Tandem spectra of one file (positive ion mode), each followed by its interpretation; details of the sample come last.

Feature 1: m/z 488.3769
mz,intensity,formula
119.0854,7,C9H11+
179.1059,5,C11H15O2+
291.2314,7,C19H31O2+ (C11H19NO2 lost)
319.2264,16,C20H31O3+ (C10H19NO lost)
435.3262,8,C30H43O2+ (2 H2O + NH3 lost)
453.3376,100,C30H45O3+ (H2O + NH3 lost)
454.3400,18,
471.3486,93,C30H47O4+ (NH3 lost)
472.3505,15,
Call: C30H50NO4+; most likely C30H46O4 as [M+NH4]+. No structure assigned. (p = 0.97). RT 10.4 min.

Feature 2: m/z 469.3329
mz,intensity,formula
95.0852,7,C7H11+
109.1015,5,C8H13+
133.1010,6,
135.0804,6,C9H11O+
149.0982,4,
161.1326,5,
167.1060,17,C10H15O2+
195.1011,49,C11H15O3+
195.1374,4,C12H19O2+
205.1211,13,C13H17O2+
423.3249,21,C29H43O2+ (CH2O2 lost)
433.3083,6,C30H41O2+ (2 H2O lost)
435.3258,16,
441.3304,6,
451.3199,82,C30H43O3+ (H2O lost)
452.3209,22,
453.3332,23,
469.3308,100,C30H45O4+ precursor
Call: The ion is C30H45O4+. (p = 1.00). RT 10.3 min.

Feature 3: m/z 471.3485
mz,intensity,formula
107.0852,5,C8H11+
109.1007,41,C8H13+
119.0854,12,C9H11+
133.1008,5,
137.0957,16,C9H13O+
161.0963,7,C11H13O+
179.1065,10,C11H15O2+
221.1532,6,C14H21O2+
249.1836,5,C16H25O2+
319.2239,7,
345.2400,18,
435.3249,15,C30H43O2+ (2 H2O lost)
437.3395,5,
452.3216,5,
453.3356,75,C30H45O3+ (H2O lost)
454.3379,20,
455.3515,9,
471.3460,100,C30H47O4+ precursor
Call: The ion is C30H47O4+. (p = 1.00). RT 9.9 min.

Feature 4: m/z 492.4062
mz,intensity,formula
109.1006,6,C8H13+
125.0960,9,C8H13O+
143.1065,13,C8H15O2+
151.1476,5,C11H19+
163.1481,12,
205.1933,12,
209.1536,6,C13H21O2+
219.2101,6,C16H27+
223.1689,15,C14H23O2+
273.2564,10,C20H33+
315.2655,16,
333.2785,83,C22H37O2+ (C8H17NO2 lost)
334.2814,11,
439.3536,9,
457.3665,100,C30H49O3+ (H2O + NH3 lost)
458.3695,14,
475.3754,29,
492.4020,29,C30H54NO4+ precursor
Call: C30H54NO4+; most likely C30H50O4 as [M+NH4]+. No structure assigned. (p = 0.98). RT 10.3 min.
Structure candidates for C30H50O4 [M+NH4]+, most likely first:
  eichlerianic acid, C=C(C)C1CCC2(C)C(CCC3C(C4(C)CCC(C(C)(C)O)O4)CCC32C)C1(C)CCC(=O)O 27%
  not listed 73%

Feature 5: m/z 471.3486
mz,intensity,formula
109.1003,6,C8H13+
119.0855,24,C9H11+
133.1010,6,
135.1169,5,
161.0966,8,C11H13O+
179.1065,14,C11H15O2+
203.1423,5,C14H19O+
207.1380,10,C13H19O2+
221.1528,7,C14H21O2+
273.2203,7,C19H29O+ (C11H18O3 lost)
291.2303,12,C19H31O2+ (C11H16O2 lost)
319.2261,20,C20H31O3+ (C10H16O lost)
329.2452,5,
435.3245,21,C30H43O2+ (2 H2O lost)
453.3367,100,C30H45O3+ (H2O lost)
454.3387,25,
455.3489,6,
471.3466,43,C30H47O4+ precursor
Call: The ion is C30H47O4+. (p = 1.00) Co-elutes with scan 1, which gives this ion as a fragment: possibly formed in the source. RT 10.4 min.

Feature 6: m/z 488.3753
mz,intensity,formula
119.0853,11,C9H11+
135.1169,4,
179.1065,8,C11H15O2+
207.1372,5,C13H19O2+
291.2303,10,C19H31O2+ (C11H19NO2 lost)
319.2258,19,C20H31O3+ (C10H19NO lost)
435.3249,12,C30H43O2+ (2 H2O + NH3 lost)
453.3366,100,C30H45O3+ (H2O + NH3 lost)
454.3387,23,
471.3466,85,C30H47O4+ (NH3 lost)
472.3497,17,
Call: C30H50NO4+; most likely C30H46O4 as [M+NH4]+. No structure assigned. (p = 0.97). RT 10.4 min.

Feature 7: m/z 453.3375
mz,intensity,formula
95.0850,2,C7H11+
109.1007,3,C8H13+
125.0955,2,C8H13O+
135.1165,1,
161.1331,2,
173.1319,2,C13H17+
187.1472,1,C14H19+
213.1642,1,C16H21+
217.1586,1,C15H21O+
233.1877,2,
247.1674,2,
377.2850,3,C27H37O+ (C3H8O2 lost)
395.2934,3,C27H39O2+ (C3H6O lost)
417.3138,3,C30H41O+ (2 H2O lost)
435.3257,14,C30H43O2+ (H2O lost)
436.3273,3,
437.3430,2,
453.3372,100,C30H45O3+ precursor
Call: The ion is C30H45O3+. (p = 0.92). RT 9.9 min.

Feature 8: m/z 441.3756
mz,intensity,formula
95.0859,3,C7H11+
109.1017,3,C8H13+
167.1066,20,C10H15O2+
179.1431,9,C12H19O+
187.1483,4,C14H19+
191.1791,3,C14H23+
205.1589,4,C14H21O+
205.1934,5,
215.1788,5,C16H23+
217.1584,3,C15H21O+
217.1948,5,C16H25+
219.2108,5,C16H27+
231.1747,4,C16H23O+
405.3513,24,C30H45+ (2 H2O lost)
406.3529,6,
423.3620,26,C30H47O+ (H2O lost)
424.3634,6,
441.3739,100,C30H49O2+ precursor
Call: C30H49O2+; most likely C30H48O2 as [M+H]+. No structure assigned. (p = 0.94). RT 9.9 min.

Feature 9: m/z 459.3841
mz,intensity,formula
109.1009,4,C8H13+
121.1019,5,
123.1165,5,
135.1163,4,
147.1170,6,
149.1324,7,
161.1320,4,
163.1472,5,
165.1271,6,C11H17O+
175.1472,5,
398.3109,6,
423.3605,17,C30H47O+ (2 H2O lost)
424.3613,4,
441.3722,100,C30H49O2+ (H2O lost)
442.3745,27,
459.3821,63,C30H51O3+ precursor
Call: The ion is C30H51O3+. (p = 1.00). RT 10.5 min.

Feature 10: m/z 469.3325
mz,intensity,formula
95.0847,4,C7H11+
133.1016,3,
147.1167,3,
149.1305,3,
167.1034,3,
203.1395,3,
205.1562,5,
217.1994,3,
233.1548,4,C15H21O2+
417.3081,4,
423.3255,5,C29H43O2+ (CH2O2 lost)
433.3072,7,
434.3150,3,
435.3267,22,
451.3184,57,C30H43O3+ (H2O lost)
452.3267,15,C30H44O3+•
453.3361,32,
469.3292,100,C30H45O4+ precursor
Call: The ion is C30H45O4+. (p = 1.00). RT 10.1 min.

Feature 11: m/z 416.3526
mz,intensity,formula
109.1004,8,C8H13+
135.1174,8,
163.1476,4,
177.1628,33,C13H21+
178.1668,4,
189.1640,10,C14H21+
195.1730,4,
203.1425,5,C14H19O+
203.1790,8,C15H23+
381.3142,70,C27H41O+ (H2O + NH3 lost)
382.3178,15,
398.3127,5,
399.3247,100,C27H43O2+ (NH3 lost)
400.3277,20,
Call: The ion is C27H46NO2+. (p = 1.00). RT 10.3 min.

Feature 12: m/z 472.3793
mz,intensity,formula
109.1000,5,
121.0999,5,
123.1175,5,
135.1155,5,
149.1324,5,
161.1315,5,
187.1481,4,C14H19+
191.1768,6,
205.1931,4,
419.3310,10,C30H43O+ (2 H2O + NH3 lost)
437.3402,69,C30H45O2+ (H2O + NH3 lost)
438.3460,13,
439.3332,4,
453.3342,10,
454.3405,13,
455.3513,100,C30H47O3+ (NH3 lost)
456.3535,22,
Call: The ion is C30H50NO3+. Another ion of the same compound would help confirm this. (p = 0.92). RT 10.3 min.

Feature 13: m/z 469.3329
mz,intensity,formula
107.0844,7,
109.1006,6,C8H13+
121.1009,6,
135.0793,14,
149.0965,19,C10H13O+
151.1113,37,C10H15O+
177.0918,8,C11H13O2+
195.1010,10,C11H15O3+
207.1372,7,C13H19O2+
291.2292,6,
319.2252,5,C20H31O3+ (C10H14O lost)
329.2489,5,C22H33O2+ (C8H12O2 lost)
423.3246,9,C29H43O2+ (CH2O2 lost)
435.3248,12,
451.3198,63,C30H43O3+ (H2O lost)
452.3239,12,
453.3373,26,
469.3303,100,C30H45O4+ precursor
Call: The ion is C30H45O4+. (p = 1.00). RT 10.0 min.

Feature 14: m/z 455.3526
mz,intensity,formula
107.0865,2,C8H11+
109.1011,3,C8H13+
121.1018,2,
135.1162,3,
147.1170,2,
159.1166,3,C12H15+
205.1568,5,
217.1560,3,
231.1734,3,C16H23O+
245.1886,2,C17H25O+
397.3101,4,C27H41O2+ (C3H6O lost)
419.3294,6,C30H43O+ (2 H2O lost)
425.3408,3,C29H45O2+ (CH2O lost)
437.3403,30,C30H45O2+ (H2O lost)
438.3435,6,
439.3243,3,
439.3524,3,
455.3515,100,C30H47O3+ precursor
Call: The ion is C30H47O3+. (p = 1.00). RT 10.2 min.

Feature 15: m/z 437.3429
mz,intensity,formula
107.0866,4,
109.1024,6,
123.1167,5,
145.1011,4,C11H13+
161.1332,5,
173.0956,5,C12H13O+
173.1341,5,
199.1491,6,C15H19+
201.1638,5,C15H21+
205.1946,9,C15H25+
233.1528,9,C15H21O2+
253.1599,4,C18H21O+ (C12H24O lost)
271.1683,6,C18H23O2+ (C12H22 lost)
281.1884,4,
355.2591,4,
419.3306,32,C30H43O+ (H2O lost)
420.3343,5,
437.3396,100,C30H45O2+ precursor
Call: Ion formula probably C30H45O2+. (p = 0.85). RT 9.9 min.

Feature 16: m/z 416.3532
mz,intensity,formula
109.1000,6,
121.1002,5,
135.1171,17,
149.1327,6,
161.1300,5,
163.1461,6,
175.1478,9,
177.1628,12,C13H21+
189.1640,5,C14H21+
191.1774,4,
203.1777,11,
221.1903,4,C15H25O+ (C12H21NO lost)
231.1753,4,C16H23O+ (C11H23NO lost)
381.3140,85,C27H41O+ (H2O + NH3 lost)
382.3171,18,
399.3245,100,C27H43O2+ (NH3 lost)
400.3268,21,
416.3484,6,C27H46NO2+ precursor
Call: The ion is C27H46NO2+. (p = 1.00). RT 10.0 min.

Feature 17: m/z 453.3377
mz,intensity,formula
95.0852,4,C7H11+
109.1023,7,
119.0856,12,C9H11+
121.0663,4,
121.1010,6,
123.0809,3,C8H11O+
133.0999,6,
147.1155,5,
159.1150,3,
161.0968,7,C11H13O+
179.1050,11,
203.1424,3,C14H19O+
407.3305,4,C29H43O+ (CH2O2 lost)
425.3403,5,C29H45O2+ (CO lost)
435.3264,26,C30H43O2+ (H2O lost)
436.3290,5,
437.3444,3,
453.3347,100,C30H45O3+ precursor
Call: The ion is C30H45O3+. (p = 1.00). RT 10.4 min.

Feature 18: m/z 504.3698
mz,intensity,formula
107.0852,15,C8H11+
109.1008,43,C8H13+
135.1165,18,
161.1322,19,
175.1474,20,
179.1066,23,C11H15O2+
217.1943,18,C16H25+
409.3089,30,C28H41O2+ (C2H9NO3 lost)
435.3235,17,
443.3149,100,C28H43O4+ (C2H7NO lost)
444.3189,16,
451.3211,18,C30H43O3+ (2 H2O + NH3 lost)
453.3360,62,
454.3383,15,
469.3299,79,C30H45O4+ (H2O + NH3 lost)
487.3406,81,C30H47O5+ (NH3 lost)
488.3412,15,
504.3664,23,C30H50NO5+ precursor
Call: The ion is C30H50NO5+. (p = 0.98). RT 9.9 min.

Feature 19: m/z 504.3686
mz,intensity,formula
107.0860,25,C8H11+
109.1004,34,C8H13+
119.0864,15,C9H11+
121.1012,15,
137.0970,26,C9H13O+
147.1170,23,
149.1344,16,
161.1309,16,
173.1321,17,C13H17+
175.1468,19,
441.3369,21,C29H45O3+ (CH5NO2 lost)
443.3159,59,C28H43O4+ (C2H7NO lost)
451.3149,22,
453.3320,41,
469.3299,95,C30H45O4+ (H2O + NH3 lost)
487.3410,100,C30H47O5+ (NH3 lost)
488.3374,19,C29H46NO5+ (CH4 lost)
504.3668,75,C30H50NO5+ precursor
Call: C30H50NO5+; most likely C30H46O5 as [M+NH4]+. No structure assigned. (p = 0.94). RT 10.2 min.

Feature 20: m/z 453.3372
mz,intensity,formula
109.1020,6,C8H13+
119.0832,4,
121.1000,4,
139.0725,3,
163.1481,6,
177.1649,3,
187.1483,4,C14H19+
203.1425,4,C14H19O+
205.1569,6,
205.1941,3,C15H25+
231.1731,3,C16H23O+
407.3303,4,C29H43O+ (CH2O2 lost)
417.3080,6,
425.3326,4,
435.3248,38,C30H43O2+ (H2O lost)
436.3253,6,
437.3353,7,
453.3340,100,C30H45O3+ precursor
Call: The ion is C30H45O3+. (p = 1.00). RT 10.4 min.

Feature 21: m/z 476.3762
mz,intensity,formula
109.1010,33,C8H13+
149.1323,52,
163.1474,30,
193.1219,42,C12H17O2+
211.1323,31,C12H19O3+
219.2103,77,C16H27+
223.1318,20,C13H19O3+
241.1426,42,C13H21O4+
413.3403,17,C28H45O2+ (CH5NO2 lost)
423.3253,18,C29H43O2+ (2 H2O + NH3 lost)
423.3600,32,
431.3507,65,C28H47O3+ (CH3NO lost)
441.3355,100,C29H45O3+ (H2O + NH3 lost)
441.3695,91,
442.3415,23,
442.3706,22,
459.3459,77,C29H47O4+ (NH3 lost)
476.3748,22,C29H50NO4+ precursor
Call: C29H50NO4+; most likely C29H46O4 as [M+NH4]+. No structure assigned. (p = 0.91). RT 10.4 min.

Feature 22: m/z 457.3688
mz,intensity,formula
159.1159,2,C12H15+
167.1064,3,C10H15O2+
177.1633,2,C13H21+
195.1748,2,C13H23O+
205.1596,2,C14H21O+
251.1984,7,
317.2464,3,C21H33O2+ (C9H16O lost)
397.3100,16,C27H41O2+ (C3H8O lost)
398.3105,3,
421.3469,6,C30H45O+ (2 H2O lost)
422.3461,2,
423.3240,7,C29H43O2+ (CH6O lost)
438.3462,3,
439.3575,30,C30H47O2+ (H2O lost)
440.3575,7,
441.3359,7,C29H45O3+ (CH4 lost)
441.3707,5,
457.3668,100,C30H49O3+ precursor
Call: The ion is C30H49O3+. (p = 1.00). RT 10.0 min.

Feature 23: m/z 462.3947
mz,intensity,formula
109.1010,4,C8H13+
121.1007,5,
123.1176,4,
135.1155,5,
233.2251,12,C17H29+
241.1564,5,
283.2038,6,
287.2352,11,
301.2151,10,
409.3464,27,C29H45O+ (2 H2O + NH3 lost)
410.3481,6,
427.3560,100,C29H47O2+ (H2O + NH3 lost)
428.3582,21,
444.3508,7,
445.3653,54,C29H49O3+ (NH3 lost)
446.3683,15,
Call: C29H52NO3+; most likely C29H48O3 as [M+NH4]+. No structure assigned. (p = 0.98). RT 10.2 min.

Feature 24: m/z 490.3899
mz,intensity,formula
95.0854,9,C7H11+
109.1004,12,C8H13+
123.1158,9,
135.1168,15,
147.1167,9,
189.1619,15,
243.1729,12,
245.2253,8,C18H29+
325.2881,52,C24H37+ (C6H15NO4 lost)
379.2996,20,C27H39O+ (C3H13NO3 lost)
397.3078,22,C27H41O2+ (C3H11NO2 lost)
437.3396,17,C30H45O2+ (2 H2O + NH3 lost)
455.3508,100,C30H47O3+ (H2O + NH3 lost)
456.3532,17,
472.3478,10,
473.3597,65,
474.3647,12,
490.3857,34,C30H52NO4+ precursor
Call: C30H52NO4+; most likely C30H48O4 as [M+NH4]+. No structure assigned. (p = 0.98). RT 10.1 min.

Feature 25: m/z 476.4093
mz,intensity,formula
109.1015,14,C8H13+
175.1484,10,
187.1474,10,C14H19+
189.1630,12,C14H21+
191.1792,24,C14H23+
229.1945,20,C17H25+
233.1898,9,C16H25O+
247.2031,31,
259.2047,12,C18H27O+
405.3501,10,C30H45+ (H9NO3 lost)
423.3607,62,C30H47O+ (2 H2O + NH3 lost)
440.3580,14,
441.3703,100,C30H49O2+ (H2O + NH3 lost)
442.3729,17,
458.3336,10,
458.3706,11,
459.3770,43,
476.4041,17,C30H54NO3+ precursor
Call: C30H54NO3+; most likely C30H50O3 as [M+NH4]+. No structure assigned. (p = 0.95). RT 10.1 min.

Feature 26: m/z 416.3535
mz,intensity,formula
109.1015,5,C8H13+
135.1165,6,
163.1488,5,
177.1632,35,C13H21+
189.1631,11,C14H21+
195.1750,4,C13H23O+
203.1423,5,C14H19O+
203.1792,10,C15H23+
271.2039,5,
381.3142,81,C27H41O+ (H2O + NH3 lost)
382.3175,18,
399.3247,100,C27H43O2+ (NH3 lost)
400.3278,22,
Call: The ion is C27H46NO2+. (p = 1.00). RT 10.3 min.

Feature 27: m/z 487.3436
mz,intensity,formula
95.0850,13,C7H11+
123.1160,8,
167.1065,7,C10H15O2+
195.1012,26,C11H15O3+
205.1215,17,C13H17O2+
219.1382,7,C14H19O2+
231.1363,6,
245.2261,7,C18H29+
369.2778,7,C25H37O2+ (C5H10O3 lost)
423.3250,25,C29H43O2+ (CH2O2 + H2O lost)
441.3335,6,
451.3199,93,C30H43O3+ (2 H2O lost)
452.3235,19,
453.3344,9,
469.3309,100,C30H45O4+ (H2O lost)
470.3328,24,
471.3451,10,
487.3424,33,C30H47O5+ precursor
Call: The ion is C30H47O5+. (p = 0.98). RT 10.3 min.

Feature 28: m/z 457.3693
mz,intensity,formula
167.1064,21,C10H15O2+
177.1631,4,C13H21+
205.1593,6,C14H21O+
207.1738,8,C14H23O+
215.1783,4,C16H23+
243.1733,4,C17H23O+
251.2008,10,C16H27O2+
261.1830,7,
331.2623,12,C22H35O2+ (C8H14O lost)
397.3091,7,C27H41O2+ (C3H8O lost)
405.3507,14,
421.3455,9,C30H45O+ (2 H2O lost)
423.3280,9,C29H43O2+ (CH6O lost)
423.3603,12,
439.3570,44,C30H47O2+ (H2O lost)
440.3604,10,
441.3717,26,
457.3674,100,C30H49O3+ precursor
Call: The ion is C30H49O3+. (p = 0.95). RT 9.9 min.

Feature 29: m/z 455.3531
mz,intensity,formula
109.1008,2,C8H13+
121.1004,3,
159.1164,3,C12H15+
161.1320,3,
173.1324,3,C13H17+
187.1480,2,C14H19+
205.1565,4,
215.1773,4,
217.1589,4,C15H21O+
219.1715,4,
231.1756,3,C16H23O+
249.1455,2,
419.3296,7,C30H43O+ (2 H2O lost)
421.3457,3,
437.3397,46,C30H45O2+ (H2O lost)
438.3438,10,
439.3575,2,
455.3511,100,C30H47O3+ precursor
Call: The ion is C30H47O3+. (p = 1.00). RT 10.0 min.

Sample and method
Source given for the study: eudicotyledons
Acquired on: Maxis II q-TOF
Preparation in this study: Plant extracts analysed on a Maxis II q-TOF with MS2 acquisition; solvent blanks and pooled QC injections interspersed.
Study: Various plant parts
